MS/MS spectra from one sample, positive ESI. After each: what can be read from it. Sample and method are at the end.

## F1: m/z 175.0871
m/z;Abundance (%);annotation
175.088;100;C10H11N2O+ (precursor)
147.093;29;C9H11N2+ (CO lost)
132.079;22;C9H10N+ (HNCO lost)
130.065;8;C9H8N+ (CH3NO lost)
84.079;8;
132.048;8;
110.073;7;
153.100;5;
133.082;5;
167.974;5;
Call: Ion C10H11N2O+, likely [M+H]+ of C10H10N2O; structure open. Retention time: 129 s.
Ranked candidates for C10H10N2O [M+H]+: 1,3-dihydro-5-methyl-2h-1,4-benzodiazepen-2-one, CC1=NCC(O)=Nc2ccccc21: 0.12; 1-methyl-3H-1,3-benzodiazepin-2-one, CN1C(=O)NC=Cc2ccccc21: 0.08; not listed: 0.80

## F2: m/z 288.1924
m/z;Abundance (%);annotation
129.102;100;C6H13N2O+
171.112;62;C8H15N2O2+
157.097;61;C7H13N2O2+
86.096;61;C5H12N+
143.118;56;C7H15N2O+
288.195;40;
132.102;27;C6H14NO2+
177.100;14;
130.086;14;C6H12NO2+
120.080;12;C8H10N+
Call: Ion C13H26N3O4+, likely [M+H]+ of C13H25N3O4; structure open. Retention time: 132 s.
Ranked candidates for C13H25N3O4 [M+H]+: Gly-Val-Leu, CC(C)CC(NC(=O)C(NC(=O)CN)C(C)C)C(=O)O: 0.16; Gly-Leu-Val, CC(C)CC(NC(=O)CN)C(=O)NC(C(=O)O)C(C)C: 0.11; Gly-Val-Ile, CCC(C)C(NC(=O)C(NC(=O)CN)C(C)C)C(=O)O: 0.09; Gly-Ile-Val, CCC(C)C(NC(=O)CN)C(=O)NC(C(=O)O)C(C)C: 0.07; not listed: 0.57

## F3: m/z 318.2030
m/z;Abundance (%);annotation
187.109;100;C8H15N2O3+
86.097;91;C5H12N+
159.114;85;C7H15N2O2+
201.123;47;C9H17N2O3+
173.129;40;C8H17N2O2+
318.204;26;C14H28N3O5+ (precursor)
84.081;25;C5H10N+
129.103;25;C6H13N2O+
316.686;24;
148.062;24;C5H10NO4+
Call: Ion C14H28N3O5+, likely [M+H]+ of C14H27N3O5; structure open. Class: Carboxylic acids and derivatives. Retention time: 133 s.

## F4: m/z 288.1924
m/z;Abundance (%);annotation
171.113;100;C8H15N2O2+
143.120;76;
86.096;73;C5H12N+
129.103;54;C6H13N2O+
157.098;51;C7H13N2O2+
288.193;47;C13H26N3O4+ (precursor)
120.081;26;C8H10N+
132.102;24;C6H14NO2+
116.071;21;C5H10NO2+
118.087;21;C5H12NO2+
Call: Ion C13H26N3O4+, likely [M+H]+ of C13H25N3O4; structure open. Retention time: 133 s.
Ranked candidates for C13H25N3O4 [M+H]+: Gly-Val-Leu, CC(C)CC(NC(=O)C(NC(=O)CN)C(C)C)C(=O)O: 0.16; Gly-Leu-Val, CC(C)CC(NC(=O)CN)C(=O)NC(C(=O)O)C(C)C: 0.11; Gly-Val-Ile, CCC(C)C(NC(=O)C(NC(=O)CN)C(C)C)C(=O)O: 0.09; Gly-Ile-Val, CCC(C)C(NC(=O)CN)C(=O)NC(C(=O)O)C(C)C: 0.07; not listed: 0.57

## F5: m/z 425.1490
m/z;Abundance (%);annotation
266.115;100;
160.042;41;C6H10NO2S+
333.090;35;
106.066;30;C7H8N+
425.148;30;C18H25N4O6S+ (precursor)
136.076;21;C8H10NO+
203.081;19;C11H11N2O2+
213.124;18;C10H17N2O3+
201.067;18;
259.072;17;
Call: Ion C18H25N4O6S+, likely [M+H]+ of C18H24N4O6S; structure open. Retention time: 134 s.
Ranked candidates for C18H24N4O6S [M+H]+: CC1(C)SC(C(NC(=O)C(N)c2ccccc2)C(=O)NCC(=O)O)NC1C(=O)O (in silico): 0.22; not listed: 0.78

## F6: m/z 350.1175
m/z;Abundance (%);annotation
106.065;100;C7H8N+ (*C(N)c1ccccc1)
350.117;61;C16H20N3O4S+ (precursor)
192.049;40;C10H10NOS+
160.043;37;C6H10NO2S+
174.056;34;C10H8NO2+
333.093;8;C16H17N2O4S+ (NH3 lost)
164.053;7;C9H10NS+
107.068;7;
211.072;6;C9H11N2O4+
114.001;6;C4H4NOS+
Call: Ampicillin, C16H19N3O4S, [M+H]+, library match (level 2). SMILES C1(NC(=O)C(N)c2ccccc2)C(=O)N2C1SC(C)(C)C2C(=O)O. Retention time: 137 s.

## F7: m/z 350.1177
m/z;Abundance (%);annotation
106.065;100;C7H8N+ (*C(N)c1ccccc1)
350.117;59;C16H20N3O4S+ (precursor)
192.048;38;C10H10NOS+
160.044;37;C6H10NO2S+
174.055;32;C10H8NO2+
107.069;9;
333.090;8;C16H17N2O4S+ (NH3 lost)
164.054;7;C9H10NS+
211.072;6;C9H11N2O4+
118.065;6;C8H8N+
Call: [M+H]+, C16H19N3O4S, CC1(C)SC2C(NC(=O)C(N)c3ccccc3)C(=O)N2C1C(=O)O, Ampicillin [level 2]. Belongs to Lactams. Retention time: 138 s.

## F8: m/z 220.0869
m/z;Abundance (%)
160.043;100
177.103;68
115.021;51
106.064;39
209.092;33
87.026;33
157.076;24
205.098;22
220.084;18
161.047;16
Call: Not annotated. Retention time: 140 s.

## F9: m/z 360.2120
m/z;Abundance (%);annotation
243.133;100;C11H19N2O4+
229.120;79;C10H17N2O4+
360.212;56;C16H30N3O6+ (precursor)
86.097;48;C5H12N+
201.125;35;
215.140;34;C10H19N2O3+
116.070;33;C5H10NO2+
244.134;21;C15H18NO2+
197.129;21;C10H17N2O2+
247.117;19;C11H19O6+
Call: Ion C16H30N3O6+, likely [M+H]+ of C16H29N3O6; structure open. Retention time: 142 s.

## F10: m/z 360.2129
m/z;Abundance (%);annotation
116.071;100;C5H10NO2+
243.136;76;C11H19N2O4+
86.097;54;C5H12N+
360.211;51;C16H30N3O6+ (precursor)
229.119;44;C10H17N2O4+
215.139;37;C10H19N2O3+
167.082;30;C8H11N2O2+
183.112;19;C9H15N2O2+
201.125;18;
215.085;14;
Call: Ion C16H30N3O6+, likely [M+H]+ of C16H29N3O6; structure open. Retention time: 144 s.

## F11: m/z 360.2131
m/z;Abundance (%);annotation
116.071;100;C5H10NO2+
243.134;34;C11H19N2O4+
167.083;30;C8H11N2O2+
360.210;27;C16H30N3O6+ (precursor)
86.096;26;C5H12N+
229.120;18;
215.141;12;
201.123;10;C9H17N2O3+
215.087;9;
244.138;8;
Call: Ion C16H30N3O6+, likely [M+H]+ of C16H29N3O6; structure open. Retention time: 145 s.

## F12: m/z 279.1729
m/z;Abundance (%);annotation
120.081;100;C8H10N+
279.172;51;C15H23N2O3+ (precursor)
86.096;19;C5H12N+
129.102;8;C6H13N2O+
121.085;7;
244.168;6;
132.103;6;C6H14NO2+
233.166;5;C14H21N2O+ (CH2O2 lost)
143.118;5;C7H15N2O+
272.149;5;
Call: Ion C15H23N2O3+, likely [M+H]+ of C15H22N2O3; structure open. Class: Carboxylic acids and derivatives. Retention time: 149 s.

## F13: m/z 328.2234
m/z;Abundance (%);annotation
328.223;100;C16H30N3O4+ (precursor)
213.159;83;C11H21N2O2+
86.096;45;C5H12N+
116.070;39;C5H10NO2+
215.140;35;C10H19N2O3+
229.158;33;
326.703;28;
120.081;25;C8H10N+
274.152;19;
147.114;17;C6H15N2O2+
Call: Ion C16H30N3O4+, likely [M+H]+ of C16H29N3O4; structure open. Class: Carboxylic acids and derivatives. Retention time: 149 s.
Ranked candidates for C16H29N3O4 [M+H]+: Leu-Val-Pro, CC(C)CC(N)C(=O)NC(C(=O)N1CCCC1C(=O)O)C(C)C: 0.06; Ile-Val-Pro, CCC(C)C(N)C(=O)NC(C(=O)N1CCCC1C(=O)O)C(C)C: 0.04; Val-Leu-Pro, CC(C)CC(NC(=O)C(N)C(C)C)C(=O)N1CCCC1C(=O)O: 0.03; not listed: 0.87

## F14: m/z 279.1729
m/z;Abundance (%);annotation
120.081;100;C8H10N+
279.171;44;C15H23N2O3+ (precursor)
86.097;36;C5H12N+
159.092;12;C10H11N2+
132.102;11;C6H14NO2+
121.084;9;
147.110;8;
226.152;8;
244.170;8;
129.102;7;C6H13N2O+
Call: Ion C15H23N2O3+, likely [M+H]+ of C15H22N2O3; structure open. Retention time: 150 s.

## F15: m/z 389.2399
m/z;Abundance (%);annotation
86.096;100;C5H12N+
229.155;96;C11H21N2O3+
219.134;77;C9H19N2O4+
284.197;70;C14H26N3O3+
143.118;55;C7H15N2O+
136.076;37;C8H10NO+
389.240;35;C17H33N4O6+ (precursor)
171.113;33;C8H15N2O2+
371.234;18;
285.195;12;C13H25N4O3+
Call: Ion C17H33N4O6+, likely [M+H]+ of C17H32N4O6; structure open. Retention time: 150 s.

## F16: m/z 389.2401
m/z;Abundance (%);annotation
229.156;100;C11H21N2O3+
86.097;62;C5H12N+
219.134;49;C9H19N2O4+
284.196;40;C14H26N3O3+
143.120;31;
389.241;26;C17H33N4O6+ (precursor)
136.075;22;C8H10NO+
171.113;19;C8H15N2O2+
261.127;19;
233.128;13;
Call: Ion C17H33N4O6+, likely [M+H]+ of C17H32N4O6; structure open. Class: Polypeptides. Retention time: 151 s.

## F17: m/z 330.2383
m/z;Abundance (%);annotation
173.129;100;C8H17N2O2+
201.123;86;C9H17N2O3+
213.163;64;
86.097;56;C5H12N+
120.081;51;C8H10N+
328.223;38;
274.154;36;
171.150;33;C9H19N2O+
136.076;31;C8H10NO+
185.165;31;C10H21N2O+
Call: Ion C16H32N3O4+, likely [M+H]+ of C16H31N3O4; structure open. Retention time: 152 s.

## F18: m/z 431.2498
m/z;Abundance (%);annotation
86.096;100;C5H12N+
431.249;80;C19H35N4O7+ (precursor)
203.139;77;C9H19N2O3+
229.155;52;C11H21N2O3+
229.120;52;
215.140;37;C10H19N2O3+
201.124;32;C9H17N2O3+
429.273;31;
318.171;29;C18H24NO4+
300.157;27;
Call: Ion C19H35N4O7+, likely [M+H]+ of C19H34N4O7; structure open. Retention time: 154 s.

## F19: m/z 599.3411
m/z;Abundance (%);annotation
203.104;100;
599.342;71;C27H47N6O9+ (precursor)
413.240;44;
397.241;13;
183.151;13;C10H19N2O+
159.115;13;
414.245;12;
211.143;12;
284.165;11;C18H22NO2+
187.107;10;C8H15N2O3+
Call: Ion C27H47N6O9+, likely [M+H]+ of C27H46N6O9; structure open. Class: Polypeptides. Retention time: 154 s.

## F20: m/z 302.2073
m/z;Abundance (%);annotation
143.120;100;C7H15N2O+
86.096;87;C5H12N+
171.114;57;C8H15N2O2+
132.102;33;C6H14NO2+
302.207;27;C14H28N3O4+ (precursor)
120.078;18;
189.127;15;C13H17O+
129.102;14;C6H13N2O+
87.098;14;
159.115;13;
Call: Ion C14H28N3O4+, likely [M+H]+ of C14H27N3O4; structure open. Retention time: 157 s.
Ranked candidates for C14H27N3O4 [M+H]+: Gly-Ile-Ile, CCC(C)C(NC(=O)C(NC(=O)CN)C(C)CC)C(=O)O: 0.17; Gly-Leu-Ile, CCC(C)C(NC(=O)C(CC(C)C)NC(=O)CN)C(=O)O: 0.05; Gly-Ile-Leu, CCC(C)C(NC(=O)CN)C(=O)NC(CC(C)C)C(=O)O: 0.04; not listed: 0.74

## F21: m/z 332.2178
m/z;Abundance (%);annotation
173.130;100;C8H17N2O2+
201.123;66;C9H17N2O3+
86.096;38;C5H12N+
120.081;17;C8H10N+
132.103;17;C6H14NO2+
110.071;12;C5H8N3+
84.081;11;C5H10N+
136.075;10;C8H10NO+
187.151;8;
158.063;7;
Call: Ion C15H30N3O5+, likely [M+H]+ of C15H29N3O5; structure open. Class: Carboxylic acids and derivatives. Retention time: 157 s.
Ranked candidates for C15H29N3O5 [M+H]+: Ser-Leu-Leu, CC(C)CC(NC(=O)C(CC(C)C)NC(=O)C(N)CO)C(=O)O: 0.23; Ser-Leu-Ile, CCC(C)C(NC(=O)C(CC(C)C)NC(=O)C(N)CO)C(=O)O: 0.09; Ser-Ile-Leu, CCC(C)C(NC(=O)C(N)CO)C(=O)NC(CC(C)C)C(=O)O: 0.07; Ser-Ile-Ile, CCC(C)C(NC(=O)C(NC(=O)C(N)CO)C(C)CC)C(=O)O: 0.05; not listed: 0.56

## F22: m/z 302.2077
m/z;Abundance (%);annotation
86.096;100;C5H12N+
171.114;99;C8H15N2O2+
143.118;93;C7H15N2O+
302.207;43;C14H28N3O4+ (precursor)
132.102;36;C6H14NO2+
189.122;24;C8H17N2O3+
173.130;22;
120.080;15;C8H10N+
172.116;9;
84.079;8;C5H10N+
Call: Ion C14H28N3O4+, likely [M+H]+ of C14H27N3O4; structure open. Retention time: 158 s.
Ranked candidates for C14H27N3O4 [M+H]+: Gly-Leu-Ile, CCC(C)C(NC(=O)C(CC(C)C)NC(=O)CN)C(=O)O: 0.07; Gly-Leu-Leu, CC(C)CC(NC(=O)C(CC(C)C)NC(=O)CN)C(=O)O: 0.05; CC(C)CC(N)C(=O)NCC(=O)NC(CC(C)C)C(=O)O: 0.04; Gly-Ile-Leu, CCC(C)C(NC(=O)CN)C(=O)NC(CC(C)C)C(=O)O: 0.04; Gly-Ile-Ile, CCC(C)C(NC(=O)C(NC(=O)CN)C(C)CC)C(=O)O: 0.04; not listed: 0.76

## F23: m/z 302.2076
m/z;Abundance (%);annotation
171.113;100;C8H15N2O2+
143.119;75;C7H15N2O+
86.095;72;C5H12N+
302.208;32;C14H28N3O4+ (precursor)
132.100;30;C6H14NO2+
189.121;16;C8H17N2O3+
172.117;13;
110.074;12;
173.133;12;C13H17+
144.122;9;
Call: Ion C14H28N3O4+, likely [M+H]+ of C14H27N3O4; structure open. Retention time: 159 s.
Ranked candidates for C14H27N3O4 [M+H]+: Gly-Ile-Ile, CCC(C)C(NC(=O)C(NC(=O)CN)C(C)CC)C(=O)O: 0.17; Gly-Leu-Ile, CCC(C)C(NC(=O)C(CC(C)C)NC(=O)CN)C(=O)O: 0.05; Gly-Ile-Leu, CCC(C)C(NC(=O)CN)C(=O)NC(CC(C)C)C(=O)O: 0.04; not listed: 0.74

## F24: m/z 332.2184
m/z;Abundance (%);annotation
173.129;100;C8H17N2O2+
86.096;83;C5H12N+
201.124;83;C9H17N2O3+
332.218;25;C15H30N3O5+ (precursor)
221.093;22;
202.124;21;
110.070;18;C5H8N3+
116.073;18;
120.082;17;C8H10N+
132.104;12;
Call: Ion C15H30N3O5+, likely [M+H]+ of C15H29N3O5; structure open. Class: Carboxylic acids and derivatives. Retention time: 159 s.
Ranked candidates for C15H29N3O5 [M+H]+: Ser-Leu-Leu, CC(C)CC(NC(=O)C(CC(C)C)NC(=O)C(N)CO)C(=O)O: 0.23; Ser-Leu-Ile, CCC(C)C(NC(=O)C(CC(C)C)NC(=O)C(N)CO)C(=O)O: 0.09; Ser-Ile-Leu, CCC(C)C(NC(=O)C(N)CO)C(=O)NC(CC(C)C)C(=O)O: 0.07; Ser-Ile-Ile, CCC(C)C(NC(=O)C(NC(=O)C(N)CO)C(C)CC)C(=O)O: 0.05; not listed: 0.56

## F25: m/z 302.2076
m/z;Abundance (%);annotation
86.096;100;C5H12N+
143.118;88;C7H15N2O+
171.114;77;C8H15N2O2+
132.102;33;C6H14NO2+
302.210;30;C14H28N3O4+ (precursor)
120.081;22;C8H10N+
116.071;16;C5H10NO2+
173.127;14;C8H17N2O2+
172.115;13;
189.123;13;C8H17N2O3+
Call: Ion C14H28N3O4+, likely [M+H]+ of C14H27N3O4; structure open. Retention time: 160 s.
Ranked candidates for C14H27N3O4 [M+H]+: Gly-Leu-Ile, CCC(C)C(NC(=O)C(CC(C)C)NC(=O)CN)C(=O)O: 0.07; Gly-Leu-Leu, CC(C)CC(NC(=O)C(CC(C)C)NC(=O)CN)C(=O)O: 0.05; CC(C)CC(N)C(=O)NCC(=O)NC(CC(C)C)C(=O)O: 0.04; Gly-Ile-Leu, CCC(C)C(NC(=O)CN)C(=O)NC(CC(C)C)C(=O)O: 0.04; Gly-Ile-Ile, CCC(C)C(NC(=O)C(NC(=O)CN)C(C)CC)C(=O)O: 0.04; not listed: 0.76

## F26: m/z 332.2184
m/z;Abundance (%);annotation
173.131;100;C13H17+
86.097;71;C5H12N+
201.123;61;C9H17N2O3+
120.082;37;C8H10N+
174.132;36;
332.215;25;C15H30N3O5+ (precursor)
221.093;17;
130.068;17;
132.104;17;
110.072;16;C5H8N3+
Call: Ion C15H30N3O5+, likely [M+H]+ of C15H29N3O5; structure open. Class: Carboxylic acids and derivatives. Retention time: 160 s.
Ranked candidates for C15H29N3O5 [M+H]+: Ser-Leu-Leu, CC(C)CC(NC(=O)C(CC(C)C)NC(=O)C(N)CO)C(=O)O: 0.23; Ser-Leu-Ile, CCC(C)C(NC(=O)C(CC(C)C)NC(=O)C(N)CO)C(=O)O: 0.09; Ser-Ile-Leu, CCC(C)C(NC(=O)C(N)CO)C(=O)NC(CC(C)C)C(=O)O: 0.07; Ser-Ile-Ile, CCC(C)C(NC(=O)C(NC(=O)C(N)CO)C(C)CC)C(=O)O: 0.05; not listed: 0.56

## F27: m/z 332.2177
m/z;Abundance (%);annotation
173.130;100;C8H17N2O2+
86.095;67;C5H12N+
201.125;51;C9H17N2O3+
120.082;45;C8H10N+
132.102;13;C6H14NO2+
110.072;13;C5H8N3+
129.103;13;C6H13N2O+
221.089;12;
147.112;12;C6H15N2O2+
261.160;10;C15H21N2O2+ (H9NO3 lost)
Call: Ion C15H30N3O5+, likely [M+H]+ of C15H29N3O5; structure open. Class: Carboxylic acids and derivatives. Retention time: 161 s.
Ranked candidates for C15H29N3O5 [M+H]+: Ser-Leu-Leu, CC(C)CC(NC(=O)C(CC(C)C)NC(=O)C(N)CO)C(=O)O: 0.23; Ser-Leu-Ile, CCC(C)C(NC(=O)C(CC(C)C)NC(=O)C(N)CO)C(=O)O: 0.09; Ser-Ile-Leu, CCC(C)C(NC(=O)C(N)CO)C(=O)NC(CC(C)C)C(=O)O: 0.07; Ser-Ile-Ile, CCC(C)C(NC(=O)C(NC(=O)C(N)CO)C(C)CC)C(=O)O: 0.05; not listed: 0.56

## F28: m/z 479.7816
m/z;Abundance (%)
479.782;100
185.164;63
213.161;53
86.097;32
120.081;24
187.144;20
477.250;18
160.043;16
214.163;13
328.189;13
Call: Not annotated. Retention time: 165 s.

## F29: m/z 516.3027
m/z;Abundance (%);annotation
203.103;100;C8H15N2O4+
516.302;25;C23H42N5O8+ (precursor)
173.130;13;C8H17N2O2+
201.124;10;C9H17N2O3+
316.187;8;C14H26N3O5+
86.096;8;C5H12N+
204.107;7;
314.209;7;
399.223;3;
514.265;2;
Call: Ion C23H42N5O8+, likely [M+H]+ of C23H41N5O8; structure open. Class: Polypeptides. Retention time: 166 s.

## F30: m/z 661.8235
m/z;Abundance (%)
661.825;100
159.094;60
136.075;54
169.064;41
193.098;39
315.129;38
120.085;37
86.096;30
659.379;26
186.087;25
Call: No confident match or formula. Retention time: 191 s.

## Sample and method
Source: Mus musculus
Instrument: maXis
Method: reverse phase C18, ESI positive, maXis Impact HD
Genotype: Cd8a knockout
Extract: ethanol-water (9:1)
Material: feces
Time: 11 months
Antibiotics: ampicillin, vancomycin, neomycin, metronidazole
Health: NASH, obesity, HCC,CD8KO, ABX
Treatment: high-fat diet
Strain: C57Bl/6
Title: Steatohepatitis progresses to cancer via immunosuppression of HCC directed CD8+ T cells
